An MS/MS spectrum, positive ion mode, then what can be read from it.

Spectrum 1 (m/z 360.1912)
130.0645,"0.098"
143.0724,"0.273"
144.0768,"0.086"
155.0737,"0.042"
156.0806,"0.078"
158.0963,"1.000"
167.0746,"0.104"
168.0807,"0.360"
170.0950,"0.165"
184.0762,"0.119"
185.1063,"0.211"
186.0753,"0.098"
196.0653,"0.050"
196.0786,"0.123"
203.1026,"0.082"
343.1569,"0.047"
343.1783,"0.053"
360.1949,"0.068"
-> Ion C19H26N3O4+, likely [M+H]+ of C19H25N3O4; structure open. Confidence 0.93. Observed at 12.8 min.
Assigned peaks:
m/z 360.1949 C19H26N3O4+ precursor
m/z 203.1026 C8H15N2O4+ (C11H11N lost)
m/z 186.0753 C8H12NO4+ (C11H14N2 lost)
m/z 185.1063 C12H13N2+ (C7H13NO4 lost)
m/z 184.0762 C12H10NO+ (C7H16N2O3 lost)
m/z 168.0807 C12H10N+ (C7H16N2O4 lost)
m/z 158.0963 C11H12N+
m/z 156.0806 C11H10N+
m/z 143.0724 C10H9N+•
m/z 130.0645 C9H8N+
Structure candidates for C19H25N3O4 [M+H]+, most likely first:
CCOC(=O)C(NC(=O)C1Cc2c([nH]c3ccccc23)C(C)N1)C(C)O (in silico): 0.18
not listed: 0.82

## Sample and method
Source given for the study: vinegar
Mass spectrometer: Agilent 5977B,  TripleTOF5600
Material: commercial vinegar
Project: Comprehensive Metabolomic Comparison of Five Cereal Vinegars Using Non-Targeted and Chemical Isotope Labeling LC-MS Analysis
Tags: GC-MS, LC-MS
